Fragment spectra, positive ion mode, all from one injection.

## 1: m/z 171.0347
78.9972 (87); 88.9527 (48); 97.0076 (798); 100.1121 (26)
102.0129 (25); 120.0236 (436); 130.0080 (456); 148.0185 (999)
Unassigned. Observed at 0.7 min.

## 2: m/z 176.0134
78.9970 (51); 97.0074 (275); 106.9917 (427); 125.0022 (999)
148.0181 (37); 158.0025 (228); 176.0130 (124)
No confident match or formula. Observed at 0.6 min.

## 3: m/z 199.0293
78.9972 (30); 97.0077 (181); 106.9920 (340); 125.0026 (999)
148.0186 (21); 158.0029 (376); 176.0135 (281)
No confident match or formula. Observed at 1.6 min.

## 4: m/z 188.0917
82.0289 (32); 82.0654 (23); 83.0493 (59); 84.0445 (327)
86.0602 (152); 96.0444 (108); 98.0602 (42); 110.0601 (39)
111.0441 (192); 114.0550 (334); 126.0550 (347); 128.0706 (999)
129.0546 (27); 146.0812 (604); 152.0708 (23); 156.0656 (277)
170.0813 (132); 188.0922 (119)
Ion formula C8H14NO4+; adduct and structure open. Class: Organooxygen compounds. Estimated probability 1.00. Observed at 1.5 min.
Annotated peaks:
- 83.0493: C5H7O+
- 84.0445: C4H6NO+
- 86.0602: C4H8NO+
- 96.0444: C5H6NO+ (C3H8O3 lost)
- 98.0602: C5H8NO+ (C3H6O3 lost)
- 111.0441: C6H7O2+ (C2H7NO2 lost)
- 114.0550: C5H8NO2+ (C3H6O2 lost)
- 126.0550: C6H8NO2+ (C2H6O2 lost)
- 128.0706: C6H10NO2+ (C2H4O2 lost)
- 146.0812: C6H12NO3+ (C2H2O lost)
- 156.0656: C7H10NO3+ (CH4O lost)
- 170.0813: C8H12NO3+ (H2O lost)
- 188.0922: C8H14NO4+ (precursor)

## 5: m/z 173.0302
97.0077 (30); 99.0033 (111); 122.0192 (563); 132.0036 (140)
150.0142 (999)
Unassigned. Observed at 1.5 min.

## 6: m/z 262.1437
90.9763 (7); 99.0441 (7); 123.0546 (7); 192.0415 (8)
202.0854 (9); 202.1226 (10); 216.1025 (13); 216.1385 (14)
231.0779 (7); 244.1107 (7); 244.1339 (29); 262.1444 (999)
Ion formula C15H20NO3+; adduct and structure open. Estimated probability 1.00. Observed at 1.8 min.
Annotated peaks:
- 99.0441: C5H7O2+
- 202.0854: C12H12NO2+ (C3H8O lost)
- 202.1226: C13H16NO+ (C2H4O2 lost)
- 216.1025: C13H14NO2+ (C2H6O lost)
- 216.1385: C14H18NO+ (CH2O2 lost)
- 244.1339: C15H18NO2+ (H2O lost)
- 262.1444: C15H20NO3+ (precursor)

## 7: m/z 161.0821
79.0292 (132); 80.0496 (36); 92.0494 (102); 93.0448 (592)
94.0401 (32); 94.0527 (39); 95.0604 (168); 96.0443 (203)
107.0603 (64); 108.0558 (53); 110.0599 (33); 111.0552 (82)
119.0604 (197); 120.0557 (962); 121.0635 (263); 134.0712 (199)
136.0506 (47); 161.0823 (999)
Ion formula C8H9N4+; adduct and structure open. Estimated probability 1.00. Observed at 0.1 min.
Annotated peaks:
- 79.0292: C4H3N2+ (C4H6N2 lost)
- 92.0494: C6H6N+ (C2H3N3 lost)
- 93.0448: C5H5N2+ (C3H4N2 lost)
- 95.0604: C5H7N2+ (C3H2N2 lost)
- 107.0603: C6H7N2+ (C2H2N2 lost)
- 108.0558: C5H6N3+ (C3H3N lost)
- 119.0604: C7H7N2+ (CH2N2 lost)
- 120.0557: C6H6N3+ (C2H3N lost)
- 121.0635: C6H7N3+•
- 134.0712: C7H8N3+ (HCN lost)
- 161.0823: C8H9N4+ (precursor)

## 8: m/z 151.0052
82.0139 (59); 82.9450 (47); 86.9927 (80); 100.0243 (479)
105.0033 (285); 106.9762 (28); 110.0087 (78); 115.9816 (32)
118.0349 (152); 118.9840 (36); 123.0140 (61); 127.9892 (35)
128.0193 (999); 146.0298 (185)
No confident match or formula. Observed at 0.6 min.

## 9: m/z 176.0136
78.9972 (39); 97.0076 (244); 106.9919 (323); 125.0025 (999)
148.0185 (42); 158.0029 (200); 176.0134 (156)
Not annotated. Observed at 0.7 min.

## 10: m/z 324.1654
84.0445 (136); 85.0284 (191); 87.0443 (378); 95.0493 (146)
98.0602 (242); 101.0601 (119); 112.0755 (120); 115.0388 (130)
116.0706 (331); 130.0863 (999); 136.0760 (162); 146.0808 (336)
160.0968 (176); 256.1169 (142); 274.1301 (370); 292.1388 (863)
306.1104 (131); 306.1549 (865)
Ion formula C13H26NO8+; adduct and structure open. Estimated probability 1.00. Observed at 1.0 min.
Annotated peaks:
- 84.0445: C4H6NO+
- 85.0284: C4H5O2+
- 87.0443: C4H7O2+
- 95.0493: C6H7O+
- 98.0602: C5H8NO+
- 101.0601: C5H9O2+
- 112.0755: C6H10NO+
- 115.0388: C5H7O3+
- 116.0706: C5H10NO2+
- 130.0863: C6H12NO2+
- 136.0760: C8H10NO+
- 146.0808: C6H12NO3+
- 160.0968: C7H14NO3+
- 292.1388: C12H22NO7+ (CH4O lost)
- 306.1549: C13H24NO7+ (H2O lost)

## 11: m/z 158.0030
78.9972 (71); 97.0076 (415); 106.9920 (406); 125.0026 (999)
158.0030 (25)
No confident match or formula. Observed at 1.2 min.

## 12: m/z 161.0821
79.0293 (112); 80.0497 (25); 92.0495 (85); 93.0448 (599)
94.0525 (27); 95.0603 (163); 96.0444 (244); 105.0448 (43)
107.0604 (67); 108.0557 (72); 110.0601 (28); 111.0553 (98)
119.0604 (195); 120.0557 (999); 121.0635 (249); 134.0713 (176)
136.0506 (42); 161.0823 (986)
Ion formula C8H9N4+; adduct and structure open. Estimated probability 1.00. Observed at 0.2 min.
Annotated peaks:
- 79.0293: C4H3N2+ (C4H6N2 lost)
- 92.0495: C6H6N+ (C2H3N3 lost)
- 93.0448: C5H5N2+ (C3H4N2 lost)
- 95.0603: C5H7N2+ (C3H2N2 lost)
- 105.0448: C6H5N2+ (C2H4N2 lost)
- 107.0604: C6H7N2+ (C2H2N2 lost)
- 108.0557: C5H6N3+ (C3H3N lost)
- 119.0604: C7H7N2+ (CH2N2 lost)
- 120.0557: C6H6N3+ (C2H3N lost)
- 121.0635: C6H7N3+•
- 134.0713: C7H8N3+ (HCN lost)
- 161.0823: C8H9N4+ (precursor)

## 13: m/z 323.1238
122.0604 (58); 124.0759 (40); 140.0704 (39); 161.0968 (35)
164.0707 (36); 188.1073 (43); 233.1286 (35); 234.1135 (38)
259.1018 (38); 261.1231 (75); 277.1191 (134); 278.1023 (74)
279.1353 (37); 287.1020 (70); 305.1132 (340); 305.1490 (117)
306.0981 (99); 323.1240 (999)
Ion formula C15H19N2O6+; adduct and structure open. Estimated probability 0.99. Observed at 2.0 min.
Annotated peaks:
- 122.0604: C7H8NO+
- 124.0759: C7H10NO+
- 140.0704: C7H10NO2+
- 161.0968: C11H13O+
- 164.0707: C9H10NO2+
- 188.1073: C12H14NO+
- 233.1286: C13H17N2O2+ (C2H2O4 lost)
- 261.1231: C14H17N2O3+ (CH2O3 lost)
- 277.1191: C14H17N2O4+ (CH2O2 lost)
- 278.1023: C14H16NO5+ (CH3NO lost)
- 287.1020: C15H15N2O4+ (2 H2O lost)
- 305.1132: C15H17N2O5+ (H2O lost)
- 306.0981: C15H16NO6+ (NH3 lost)
- 323.1240: C15H19N2O6+ (precursor)

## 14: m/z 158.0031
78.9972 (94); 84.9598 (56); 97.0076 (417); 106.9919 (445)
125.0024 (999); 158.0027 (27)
Unassigned. Observed at 0.7 min.

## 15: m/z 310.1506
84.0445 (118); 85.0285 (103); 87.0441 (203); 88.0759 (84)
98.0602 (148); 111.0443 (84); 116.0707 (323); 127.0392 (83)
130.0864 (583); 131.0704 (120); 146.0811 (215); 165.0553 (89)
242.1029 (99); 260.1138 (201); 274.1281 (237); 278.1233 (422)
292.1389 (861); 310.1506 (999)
C12H24NO8+; most likely C12H23NO8 as [M+H]+. No structure assigned. Estimated probability 0.97. Observed at 0.7 min.
Annotated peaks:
- 84.0445: C4H6NO+
- 85.0285: C4H5O2+
- 87.0441: C4H7O2+
- 88.0759: C4H10NO+
- 98.0602: C5H8NO+
- 111.0443: C6H7O2+
- 116.0707: C5H10NO2+
- 127.0392: C6H7O3+
- 130.0864: C6H12NO2+
- 131.0704: C6H11O3+
- 146.0811: C6H12NO3+
- 165.0553: C9H9O3+
- 242.1029: C11H16NO5+ (CH8O3 lost)
- 260.1138: C11H18NO6+ (CH6O2 lost)
- 274.1281: C12H20NO6+ (2 H2O lost)
- 278.1233: C11H20NO7+ (CH4O lost)
- 292.1389: C12H22NO7+ (H2O lost)
- 310.1506: C12H24NO8+ (precursor)

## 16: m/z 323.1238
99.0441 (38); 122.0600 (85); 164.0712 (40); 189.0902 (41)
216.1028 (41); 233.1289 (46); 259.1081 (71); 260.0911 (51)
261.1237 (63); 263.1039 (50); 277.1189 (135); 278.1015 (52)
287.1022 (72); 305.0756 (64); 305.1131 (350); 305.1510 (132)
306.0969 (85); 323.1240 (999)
Ion formula C15H19N2O6+; adduct and structure open. Estimated probability 0.99. Observed at 1.9 min.
Annotated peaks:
- 99.0441: C5H7O2+
- 122.0600: C7H8NO+
- 164.0712: C9H10NO2+
- 189.0902: C12H13O2+
- 216.1028: C13H14NO2+
- 233.1289: C13H17N2O2+ (C2H2O4 lost)
- 259.1081: C14H15N2O3+ (CH2O2 + H2O lost)
- 260.0911: C14H14NO4+ (CH5NO2 lost)
- 261.1237: C14H17N2O3+ (CH2O3 lost)
- 277.1189: C14H17N2O4+ (CH2O2 lost)
- 278.1015: C14H16NO5+ (CH3NO lost)
- 287.1022: C15H15N2O4+ (2 H2O lost)
- 305.1131: C15H17N2O5+ (H2O lost)
- 306.0969: C15H16NO6+ (NH3 lost)
- 323.1240: C15H19N2O6+ (precursor)

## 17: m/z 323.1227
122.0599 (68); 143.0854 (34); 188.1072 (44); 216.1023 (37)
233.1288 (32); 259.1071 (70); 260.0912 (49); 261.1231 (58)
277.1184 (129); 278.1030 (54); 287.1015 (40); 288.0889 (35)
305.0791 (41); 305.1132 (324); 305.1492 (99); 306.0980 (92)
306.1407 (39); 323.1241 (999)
Ion formula C15H19N2O6+; adduct and structure open. Estimated probability 0.99. Observed at 1.9 min.
Annotated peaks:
- 122.0599: C7H8NO+
- 143.0854: C11H11+
- 188.1072: C12H14NO+
- 216.1023: C13H14NO2+
- 233.1288: C13H17N2O2+ (C2H2O4 lost)
- 259.1071: C14H15N2O3+ (CH2O2 + H2O lost)
- 260.0912: C14H14NO4+ (CH5NO2 lost)
- 261.1231: C14H17N2O3+ (CH2O3 lost)
- 277.1184: C14H17N2O4+ (CH2O2 lost)
- 278.1030: C14H16NO5+ (CH3NO lost)
- 305.1132: C15H17N2O5+ (H2O lost)
- 306.0980: C15H16NO6+ (NH3 lost)
- 323.1241: C15H19N2O6+ (precursor)

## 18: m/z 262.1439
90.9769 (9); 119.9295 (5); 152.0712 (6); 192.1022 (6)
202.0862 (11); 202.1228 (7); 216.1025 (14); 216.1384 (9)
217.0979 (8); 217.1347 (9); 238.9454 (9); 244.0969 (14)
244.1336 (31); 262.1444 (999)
Ion formula C15H20NO3+; adduct and structure open. Estimated probability 1.00. Observed at 1.9 min.
Annotated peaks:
- 152.0712: C8H10NO2+
- 192.1022: C11H14NO2+ (C4H6O lost)
- 202.0862: C12H12NO2+ (C3H8O lost)
- 202.1228: C13H16NO+ (C2H4O2 lost)
- 216.1025: C13H14NO2+ (C2H6O lost)
- 216.1384: C14H18NO+ (CH2O2 lost)
- 244.1336: C15H18NO2+ (H2O lost)
- 262.1444: C15H20NO3+ (precursor)

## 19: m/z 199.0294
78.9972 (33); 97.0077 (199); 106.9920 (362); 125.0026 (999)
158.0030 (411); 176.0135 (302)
Unassigned. Observed at 1.2 min.

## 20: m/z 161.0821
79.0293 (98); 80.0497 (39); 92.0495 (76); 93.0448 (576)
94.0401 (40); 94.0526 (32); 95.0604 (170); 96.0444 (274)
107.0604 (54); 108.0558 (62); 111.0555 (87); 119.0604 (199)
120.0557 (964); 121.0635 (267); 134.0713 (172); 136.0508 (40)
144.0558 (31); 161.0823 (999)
Ion formula C8H9N4+; adduct and structure open. Estimated probability 1.00. Observed at 0.0 min.
Annotated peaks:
- 79.0293: C4H3N2+ (C4H6N2 lost)
- 80.0497: C5H6N+ (C3H3N3 lost)
- 92.0495: C6H6N+ (C2H3N3 lost)
- 93.0448: C5H5N2+ (C3H4N2 lost)
- 94.0401: C4H4N3+ (C4H5N lost)
- 95.0604: C5H7N2+ (C3H2N2 lost)
- 107.0604: C6H7N2+ (C2H2N2 lost)
- 108.0558: C5H6N3+ (C3H3N lost)
- 119.0604: C7H7N2+ (CH2N2 lost)
- 120.0557: C6H6N3+ (C2H3N lost)
- 121.0635: C6H7N3+•
- 134.0713: C7H8N3+ (HCN lost)
- 161.0823: C8H9N4+ (precursor)

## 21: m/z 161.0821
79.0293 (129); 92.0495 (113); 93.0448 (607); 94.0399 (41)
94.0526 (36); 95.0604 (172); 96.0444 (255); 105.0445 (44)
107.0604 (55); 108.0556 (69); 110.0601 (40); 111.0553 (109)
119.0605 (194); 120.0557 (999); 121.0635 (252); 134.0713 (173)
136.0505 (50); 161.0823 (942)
Ion formula C8H9N4+; adduct and structure open. Estimated probability 1.00. Observed at 0.3 min.
Annotated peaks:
- 79.0293: C4H3N2+ (C4H6N2 lost)
- 92.0495: C6H6N+ (C2H3N3 lost)
- 93.0448: C5H5N2+ (C3H4N2 lost)
- 94.0399: C4H4N3+ (C4H5N lost)
- 95.0604: C5H7N2+ (C3H2N2 lost)
- 105.0445: C6H5N2+ (C2H4N2 lost)
- 107.0604: C6H7N2+ (C2H2N2 lost)
- 108.0556: C5H6N3+ (C3H3N lost)
- 119.0605: C7H7N2+ (CH2N2 lost)
- 120.0557: C6H6N3+ (C2H3N lost)
- 121.0635: C6H7N3+•
- 134.0713: C7H8N3+ (HCN lost)
- 161.0823: C8H9N4+ (precursor)

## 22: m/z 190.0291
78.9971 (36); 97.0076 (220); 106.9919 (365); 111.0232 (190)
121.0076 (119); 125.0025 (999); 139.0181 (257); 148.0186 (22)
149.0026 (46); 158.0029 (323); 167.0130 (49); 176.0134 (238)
Not annotated. Observed at 0.8 min.

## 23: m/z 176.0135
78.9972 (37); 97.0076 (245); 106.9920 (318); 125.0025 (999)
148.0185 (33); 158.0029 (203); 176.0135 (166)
Unknown. Observed at 1.2 min.

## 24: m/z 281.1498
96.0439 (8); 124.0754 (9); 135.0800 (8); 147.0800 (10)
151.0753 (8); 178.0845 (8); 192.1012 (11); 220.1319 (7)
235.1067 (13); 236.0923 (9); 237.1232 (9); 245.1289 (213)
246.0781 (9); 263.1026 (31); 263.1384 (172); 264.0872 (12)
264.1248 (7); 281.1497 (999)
Ion formula C14H21N2O4+; adduct and structure open. Estimated probability 0.99. Observed at 1.9 min.
Annotated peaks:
- 124.0754: C7H10NO+
- 147.0800: C10H11O+
- 192.1012: C11H14NO2+ (C3H7NO2 lost)
- 235.1067: C12H15N2O3+ (C2H6O lost)
- 236.0923: C12H14NO4+ (C2H7N lost)
- 237.1232: C12H17N2O3+ (C2H4O lost)
- 245.1289: C14H17N2O2+ (2 H2O lost)
- 263.1384: C14H19N2O3+ (H2O lost)
- 281.1497: C14H21N2O4+ (precursor)
Chance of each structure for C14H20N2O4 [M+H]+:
- NCCCC(NC(Cc1ccccc1)C(=O)O)C(=O)O 16%
- 2,5-bis(propylamino)terephthalic acid, CCCNc1cc(C(=O)O)c(NCCC)cc1C(=O)O 9%
- not listed 75%

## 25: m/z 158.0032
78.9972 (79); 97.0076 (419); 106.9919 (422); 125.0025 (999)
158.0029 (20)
Unknown. Observed at 0.7 min.

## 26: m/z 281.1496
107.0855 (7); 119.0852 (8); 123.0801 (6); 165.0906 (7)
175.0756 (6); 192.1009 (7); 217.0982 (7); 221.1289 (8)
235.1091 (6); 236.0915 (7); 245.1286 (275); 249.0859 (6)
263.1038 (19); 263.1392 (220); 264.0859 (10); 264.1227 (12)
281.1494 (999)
Ion formula C14H21N2O4+; adduct and structure open. Estimated probability 0.99. Observed at 2.0 min.
Annotated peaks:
- 245.1286: C14H17N2O2+ (2 H2O lost)
- 263.1392: C14H19N2O3+ (H2O lost)
- 264.1227: C14H18NO4+ (NH3 lost)
- 281.1494: C14H21N2O4+ (precursor)
Chance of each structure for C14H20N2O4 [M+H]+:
- NCCCC(NC(Cc1ccccc1)C(=O)O)C(=O)O 16%
- 2,5-bis(propylamino)terephthalic acid, CCCNc1cc(C(=O)O)c(NCCC)cc1C(=O)O 9%
- not listed 75%

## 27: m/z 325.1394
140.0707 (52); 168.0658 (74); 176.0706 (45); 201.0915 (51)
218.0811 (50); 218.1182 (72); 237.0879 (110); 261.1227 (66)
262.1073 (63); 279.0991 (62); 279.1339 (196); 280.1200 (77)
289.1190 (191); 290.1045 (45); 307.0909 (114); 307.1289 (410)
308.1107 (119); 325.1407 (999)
C15H21N2O6+; most likely C15H20N2O6 as [M+H]+. No structure assigned. Estimated probability 0.84. Observed at 2.0 min.
Annotated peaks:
- 140.0707: C7H10NO2+
- 168.0658: C8H10NO3+
- 176.0706: C10H10NO2+
- 201.0915: C13H13O2+
- 218.0811: C12H12NO3+
- 218.1182: C13H16NO2+
- 237.0879: C11H13N2O4+ (C4H8O2 lost)
- 261.1227: C14H17N2O3+ (CH2O2 + H2O lost)
- 262.1073: C14H16NO4+ (CH5NO2 lost)
- 279.1339: C14H19N2O4+ (CH2O2 lost)
- 289.1190: C15H17N2O4+ (2 H2O lost)
- 307.1289: C15H19N2O5+ (H2O lost)
- 325.1407: C15H21N2O6+ (precursor)

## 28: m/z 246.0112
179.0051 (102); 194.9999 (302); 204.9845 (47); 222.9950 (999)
No annotation. Observed at 0.9 min.

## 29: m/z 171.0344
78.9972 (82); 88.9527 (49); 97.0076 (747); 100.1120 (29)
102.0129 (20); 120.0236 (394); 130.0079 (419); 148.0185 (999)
Unassigned. Observed at 1.1 min.

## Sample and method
Source given for the study: environmental samples
Mass spectrometer: Q Exactive
Preparation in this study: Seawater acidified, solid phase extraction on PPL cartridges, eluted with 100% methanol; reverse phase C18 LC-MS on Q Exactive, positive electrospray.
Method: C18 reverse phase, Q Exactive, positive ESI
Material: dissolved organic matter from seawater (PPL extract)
Extract: solid phase extraction (PPL), methanol
Study: Lab ETNP 2017 and 2018
